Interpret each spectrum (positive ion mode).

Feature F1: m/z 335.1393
120.081 31 C8H10N+
130.065 59 C9H8N+
144.081 100 C10H10N+ (loss of C10H9NO3)
146.060 42 C9H8NO+ (loss of C11H11NO2)
170.060 28 C11H8NO+ (loss of C9H11NO2)
Identity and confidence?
The ion is C20H19N2O3+. Possibly formed in the source. Eluted at 281 s.

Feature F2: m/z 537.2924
84.045 5 C4H6NO+
86.096 81 C5H12N+
102.055 5 C4H8NO2+
132.102 12 C6H14NO2+
136.076 99 C8H10NO+
199.179 5
202.087 16 C12H12NO2+
215.140 11
245.186 67 C12H25N2O3+
265.119 99 C13H17N2O4+
265.150 4 C9H21N4O5+
293.114 100 C14H17N2O5+
406.198 12
Identity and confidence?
Likely formula C26H40N4O8 ([M+H]+, ion C26H41N4O8+). Class: Polypeptides. Eluted at 283 s.

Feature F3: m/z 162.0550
89.038 5 C7H5+ (loss of C2H3NO2)
91.054 37 C7H7+ (loss of C2HNO2)
116.049 23 C8H6N+ (loss of CH2O2)
117.057 5
118.065 100 C8H8N+ (loss of CO2)
134.060 15 C8H8NO+ (loss of CO)
144.044 12 C9H6NO+ (loss of H2O)
162.055 11 precursor
What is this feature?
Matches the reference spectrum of Indole-3-carboxylic acid. Formula C9H7NO2, ion [M+H]+, structure O=C(O)c1c[nH]c2ccccc12. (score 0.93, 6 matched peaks). Eluted at 284 s.

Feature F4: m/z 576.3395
86.096 16 C5H12N+
89.059 4
157.133 16 C8H17N2O+
185.128 9 C9H17N2O2+
279.134 100 C14H19N2O4+
Which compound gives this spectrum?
Likely formula C29H45N5O7 ([M+H]+, ion C29H46N5O7+). Class: Polypeptides. Eluted at 285 s.

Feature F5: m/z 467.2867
70.065 43 C4H8N+
72.080 11 C4H10N+
86.096 17 C5H12N+
116.070 14 C5H10NO2+
213.124 100 C10H17N2O3+
Annotation?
The ion is C23H39N4O6+. Eluted at 288 s.

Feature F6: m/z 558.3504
72.080 98 C4H10N+
86.096 35 C5H12N+
132.102 6 C6H14NO2+
171.149 80 C9H19N2O+
199.144 30 C10H19N2O2+
201.123 75 C9H17N2O3+
215.102 5 C9H15N2O4+
229.118 32 C10H17N2O4+
245.186 15 C12H25N2O3+
314.171 100 C14H24N3O5+
328.186 9 C15H26N3O5+
360.212 6 C16H30N3O6+ (loss of C10H18N2O2)
399.261 16
427.255 15 C20H35N4O6+ (loss of C6H13NO2)
Annotation?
Likely formula C26H47N5O8 ([M+H]+, ion C26H48N5O8+). Eluted at 291 s.

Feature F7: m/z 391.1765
130.065 43 C9H8N+ indolylmethyl (quinolinium)
132.080 19 C9H10N+ from *Cc1c[nH]c2ccccc12
144.081 13 C10H10N+
149.023 31 C8H5O3+
159.092 100 C10H11N2+ tryptophan immonium
170.060 32 C11H8NO+
188.071 10 C11H10NO2+ from *C(Cc1c[nH]c2ccccc12)C(=O)O
215.082 5 C12H11N2O2+ (loss of C10H12N2O)
217.098 10 C12H13N2O2+ (loss of C10H10N2O)
243.076 4 C13H11N2O3+ (loss of C9H12N2)
245.092 40 C13H13N2O3+ (loss of C9H10N2)
Which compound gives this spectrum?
Putatively H-trp-trp-oh (C22H22N4O3, [M+H]+): NC(Cc1c[nH]c2ccccc12)C(=O)NC(Cc1c[nH]c2ccccc12)C(=O)O. Eluted at 292 s.

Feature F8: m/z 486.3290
86.096 100 C5H12N+
132.102 17 C6H14NO2+
143.118 65 C7H15N2O+
157.134 92 C8H17N2O+
171.113 17 C8H15N2O2+
185.129 32 C9H17N2O2+
225.196 6 C13H25N2O+
242.150 72 C11H20N3O3+
245.186 10 C12H25N2O3+
302.208 5 C14H28N3O4+ (loss of C9H16N2O2)
327.240 28 C16H31N4O3+ (loss of C7H13NO3)
355.234 12 C17H31N4O4+ (loss of C6H13NO2)
Annotation?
Likely formula C23H43N5O6 ([M+H]+, ion C23H44N5O6+). Eluted at 296 s.

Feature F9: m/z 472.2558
70.065 100 C4H8N+
86.097 5 C5H12N+
143.119 4
188.072 9
205.098 11
302.153 85 C21H20NO+ (loss of C3H14N4O4)
Identity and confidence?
Likely formula C24H33N5O5 ([M+H]+, ion C24H34N5O5+). Eluted at 296 s.
Possible structures for C24H33N5O5 [M+H]+ (probability): CCC(C)C(NC(=O)CN)C(=O)N1CCCC1C(=O)NC(Cc1c[nH]c2ccccc12)C(=O)O (in silico) (0.13); CC(C)CC(NC(=O)CN)C(=O)N1CCCC1C(=O)NC(Cc1c[nH]c2ccccc12)C(=O)O (in silico) (0.09); something else (0.78)

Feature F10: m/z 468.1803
70.065 6 C4H8N+
84.044 11 C4H6NO+
102.055 4 C4H8NO2+
104.053 26 C4H10NS+
120.081 41 C8H10N+
122.060 5 C7H8NO+
130.050 11 C5H8NO3+
133.032 43 C5H9O2S+
150.058 100 C5H12NO2S+
162.091 10 C10H12NO+
168.066 10 C8H10NO3+
216.070 21
262.076 8
279.102 49 C18H15O3+ (loss of C3H15N3O4S)
Which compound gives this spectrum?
Likely formula C21H29N3O7S ([M+H]+, ion C21H30N3O7S+). Eluted at 300 s.
Possible structures for C21H29N3O7S [M+H]+ (probability): CSCCC(NC(=O)CCC(NC(=O)C(Cc1ccccc1)NC(C)=O)C(=O)O)C(=O)O (in silico) (0.22); something else (0.78)

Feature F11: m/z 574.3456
86.096 27 C5H12N+
87.055 6 C3H7N2O+
102.055 9 C4H8NO2+
173.129 100 C8H17N2O2+
197.129 7
201.123 48 C9H17N2O3+
215.139 17 C10H19N2O3+
243.134 12 C11H19N2O4+
245.186 14 C12H25N2O3+
330.167 42
389.069 5
443.248 8 C20H35N4O7+ (loss of C6H13NO2)
What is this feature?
Likely formula C26H47N5O9 ([M+H]+, ion C26H48N5O9+). Eluted at 301 s.

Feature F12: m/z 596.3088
120.080 38 C8H10N+
143.118 11 C7H15N2O+
217.134 4 C13H17N2O+
279.134 100 C14H19N2O4+
426.202 9 C23H28N3O5+ (loss of C8H14N2O2)
Identity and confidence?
Likely formula C31H41N5O7 ([M+H]+, ion C31H42N5O7+). Eluted at 302 s.
Possible structures for C31H41N5O7 [M+H]+ (probability): CCC(C)C(NC(=O)CN)C(=O)NC(Cc1ccccc1)C(=O)N1CCCC1C(=O)NC(Cc1ccc(O)cc1)C(=O)O (in silico) (0.10); something else (0.90)

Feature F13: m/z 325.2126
69.070 3 C5H9+
70.065 3 C4H8N+
76.048 2
97.076 23 C5H9N2+
107.946 2
109.075 3 C6H9N2+
123.896 3
165.138 6 C10H17N2+ (loss of C7H12O4)
211.144 52 C11H19N2O2+ (loss of C6H10O2)
225.986 3
228.793 2
312.812 3
325.213 100 precursor
Annotation?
The ion is C17H29N2O4+. Eluted at 303 s.

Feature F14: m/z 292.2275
58.065 30 C3H8N+
91.054 100 C7H7+
200.164 23 C11H22NO2+ (loss of C7H8)
292.227 19 precursor
Best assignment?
Likely formula C18H30NO2 ([M]+, ion C18H30NO2+). Class: Benzene and substituted derivatives. Eluted at 310 s.
Possible structures for C18H30NO2 [M]+ (probability): C[N+](C)(CCCCCCCCC(=O)O)Cc1ccccc1 (in silico) (0.13); something else (0.87)

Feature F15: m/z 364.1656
91.054 6 C7H7+
144.081 100 C10H10N+
154.065 5 C11H8N+
156.081 11 C11H10N+
170.060 9 C11H8NO+ (loss of C10H14N2O2)
171.092 19 C11H11N2+ (loss of C10H11NO3)
175.087 9 C10H11N2O+ (loss of C11H11NO2)
182.060 12 C12H8NO+ (loss of C9H14N2O2)
Identity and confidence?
Likely formula C21H21N3O3 ([M+H]+, ion C21H22N3O3+). Eluted at 313 s.
Possible structures for C21H21N3O3 [M+H]+ (probability): O=C(O)C(Cc1ccccc1)NC(=O)C1Cc2c([nH]c3ccccc23)CN1 (in silico) (0.15); O=C(O)C(Cc1ccccc1)NC(=O)N1CCc2c([nH]c3ccccc23)C1 (0.04); something else (0.81)

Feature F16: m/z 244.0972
91.054 16 C7H7+ (loss of C7H7NO3)
117.070 10 C9H9+ (loss of C5H5NO3)
128.062 9
129.070 10 C10H9+ (loss of C4H5NO3)
131.085 12 C10H11+ (loss of C4H3NO3)
141.070 9 C11H9+ (loss of C3H5NO3)
150.091 27
156.081 11 C11H10N+ (loss of C3H4O3)
157.088 16 C11H11N+•
170.097 100 C12H12N+ (loss of C2H2O3)
185.084 26 C12H11NO+•
188.107 11 C12H14NO+ (loss of C2O2)
198.091 23 C13H12NO+ (loss of CH2O2)
216.102 28 C13H14NO2+ (loss of CO)
What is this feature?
The ion is C14H14NO3+. Eluted at 314 s.

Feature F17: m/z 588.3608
86.096 41 C5H12N+
187.144 100 C9H19N2O2+
197.128 6 C10H17N2O2+
215.139 87 C10H19N2O3+
243.134 72 C11H19N2O4+
261.144 6 C11H21N2O5+
283.203 5
328.224 20 C16H30N3O4+
374.229 15 C17H32N3O6+
457.267 11
Which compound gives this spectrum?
Likely formula C27H49N5O9 ([M+H]+, ion C27H50N5O9+). Eluted at 317 s.

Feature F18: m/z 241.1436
55.054 100 C4H7+ (loss of C9H14O4)
69.033 31 C4H5O+ (loss of C9H16O3)
69.070 20 C5H9+ (loss of C8H12O4)
81.070 26 C6H9+ (loss of C7H12O4)
83.013 34 C4H3O2+ (loss of C9H18O2)
93.070 28 C7H9+ (loss of C6H12O4)
107.086 20 C8H11+ (loss of C5H10O4)
111.044 27 C6H7O2+ (loss of C7H14O2)
121.101 30 C9H13+ (loss of C4H8O4)
125.023 42 C6H5O3+ (loss of C7H16O)
141.055 51 C7H9O3+ (loss of C6H12O)
149.133 22 C11H17+ (loss of C2H4O4)
153.055 46 C8H9O3+ (loss of C5H12O)
223.133 52 C13H19O3+ (loss of H2O)
Identity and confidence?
Likely formula C13H20O4 ([M+H]+, ion C13H21O4+). Eluted at 322 s.
Possible structures for C13H20O4 [M+H]+ (probability): Violapyrone L, Cc1c(O)cc(CCCC(O)C(C)C)oc1=O (0.11); Violapyrone F, Cc1c(O)cc(CCCCC(C)(C)O)oc1=O (0.04); something else (0.85)

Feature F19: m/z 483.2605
86.096 5 C5H12N+
120.080 100 C8H10N+
177.102 12 C10H13N2O+
205.097 10 C11H13N2O2+
279.171 12 C15H23N2O3+
Best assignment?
Likely formula C26H34N4O5 ([M+H]+, ion C26H35N4O5+). Class: Polypeptides. Eluted at 327 s.

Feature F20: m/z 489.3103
83.991 4 C3H2NS+
86.096 55 C5H12N+
104.053 5 C4H10NS+
109.014 5
145.010 4 C9H5S+
150.130 5
172.115 17 C9H18NS+
199.179 7
217.137 100 C10H21N2OS+
217.160 9
245.132 25
245.186 41 C12H25N2O3+
358.216 6 C17H32N3O3S+ (loss of C6H13NO2)
393.473 5
Annotation?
Likely formula C23H44N4O5S ([M+H]+, ion C23H45N4O5S+). Eluted at 329 s.

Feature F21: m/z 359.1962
88.022 4
97.076 15 C5H9N2+
103.054 16 C8H7+
107.049 14 C7H7O+
131.049 7 C9H7O+
153.064 4
211.144 47 C11H19N2O2+ (loss of C9H8O2)
224.151 5
245.128 17 C14H17N2O2+ (loss of C6H10O2)
275.786 5
359.197 100 precursor
Identity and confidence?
The ion is C20H27N2O4+. Eluted at 329 s.

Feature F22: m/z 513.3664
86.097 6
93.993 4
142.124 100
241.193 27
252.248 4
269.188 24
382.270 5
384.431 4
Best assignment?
Not annotated. Eluted at 335 s.

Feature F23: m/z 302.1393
71.049 44 C4H7O+
91.054 29 C7H7+
117.070 14 C9H9+ (loss of C8H11NO4)
129.070 8 C10H9+ (loss of C7H11NO4)
144.081 4 C10H10N+ (loss of C7H10O4)
157.065 5 C11H9O+ (loss of C6H11NO3)
158.096 12 C11H12N+ (loss of C6H8O4)
185.096 5 C13H13O+ (loss of C4H7NO3)
186.091 75 C12H12NO+ (loss of C5H8O3)
204.102 6 C12H14NO2+ (loss of C5H6O2)
232.097 100 C13H14NO3+ (loss of C4H6O)
What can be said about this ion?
Likely formula C17H19NO4 ([M+H]+, ion C17H20NO4+). Eluted at 337 s.

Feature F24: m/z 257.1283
84.081 69 C5H10N+ (loss of C10H7NO2)
112.075 100 C6H10NO+ (loss of C9H7NO)
140.070 28 C7H10NO2+ (loss of C8H7N)
Identity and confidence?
The ion is C15H17N2O2+. Eluted at 339 s.

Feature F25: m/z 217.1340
95.049 4 C6H7O+ (loss of C7H10N2)
109.076 18 C6H9N2+ (loss of C7H8O)
110.084 6
122.084 5
123.091 4 C7H11N2+ (loss of C6H6O)
135.092 100 C8H11N2+ (loss of C5H6O)
149.071 20 C8H9N2O+ (loss of C5H8)
189.139 4 C12H17N2+ (loss of CO)
217.134 37 precursor
Best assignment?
The ion is C13H17N2O+. Eluted at 339 s.

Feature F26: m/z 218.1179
55.934 7
56.050 8 C3H6N+ (loss of C10H10O2)
83.049 10 C5H7O+ (loss of C8H9NO)
84.081 70 C5H10N+ (loss of C8H6O2)
91.054 100 C7H7+ (loss of C6H9NO2)
100.076 96 C5H10NO+ (loss of C8H6O)
105.033 25 C7H5O+ (loss of C6H11NO)
112.076 51 C6H10NO+ (loss of C7H6O)
117.070 8 C9H9+ (loss of C4H7NO2)
118.065 13 C8H8N+ (loss of C5H8O2)
119.049 32 C8H7O+ (loss of C5H9NO)
174.092 20 C11H12NO+ (loss of C2H4O)
200.107 10 C13H14NO+ (loss of H2O)
218.118 71 precursor
Which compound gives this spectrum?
The ion is C13H16NO2+. Eluted at 340 s.

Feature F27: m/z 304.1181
129.070 5 C10H9+ (loss of C6H9NO5)
174.091 8 C11H12NO+ (loss of C5H6O4)
184.112 22 C13H14N+ (loss of C3H4O5)
190.872 5
208.883 19
212.107 100 C14H14NO+ (loss of C2H4O4)
240.102 8 C15H14NO2+ (loss of CH2O2 + H2O)
258.113 12 C15H16NO3+ (loss of CH2O2)
Identity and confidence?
Likely formula C16H17NO5 ([M+H]+, ion C16H18NO5+). Eluted at 342 s.

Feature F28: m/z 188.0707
55.934 4
72.937 4
117.058 14 C8H7N+•
130.065 31 C9H8N+ (loss of C2H2O2)
132.081 13 C9H10N+ (loss of C2O2)
144.044 19 C9H6NO+ (loss of C2H4O)
145.052 51 C9H7NO+•
146.060 6 C9H8NO+ (loss of C2H2O)
160.076 100 C10H10NO+ (loss of CO)
174.055 11 C10H8NO2+ (loss of CH2)
188.071 20 precursor
What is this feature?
The ion is C11H10NO2+. Eluted at 343 s.

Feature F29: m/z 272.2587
67.054 9 C5H7+
69.070 7 C5H9+
74.096 87 C4H12N+ (loss of C12H22O2)
79.054 10 C6H7+ (loss of C10H27NO2)
81.070 12 C6H9+ (loss of C10H25NO2)
83.085 7 C6H11+ (loss of C10H23NO2)
87.044 12 C4H7O2+ (loss of C12H27N)
95.085 12 C7H11+ (loss of C9H23NO2)
109.101 6 C8H13+ (loss of C8H21NO2)
116.904 6
168.065 10
186.092 7
212.201 76 C13H26NO+ (loss of C3H8O)
272.259 100 precursor
Identity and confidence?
The ion is C16H34NO2+. Eluted at 343 s.

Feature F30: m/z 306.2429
58.065 33 C3H8N+
91.054 100 C7H7+
214.180 25 C12H24NO2+ (loss of C7H8)
306.243 22 precursor
Annotation?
Likely formula C19H32NO2 ([M]+, ion C19H32NO2+). Class: Benzene and substituted derivatives. Eluted at 347 s.
Possible structures for C19H32NO2 [M]+ (probability): C[N+](C)(CCCCCCCCCC(=O)O)Cc1ccccc1 (in silico) (0.21); something else (0.79)

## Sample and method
Sample origin: Amycolatopsis japonicum
MS platform: Orbitrap ID-X
Preparation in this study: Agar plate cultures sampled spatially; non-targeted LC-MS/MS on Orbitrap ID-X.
Setting: agar plate
Genotype: EDDS gene deletion mutant
Data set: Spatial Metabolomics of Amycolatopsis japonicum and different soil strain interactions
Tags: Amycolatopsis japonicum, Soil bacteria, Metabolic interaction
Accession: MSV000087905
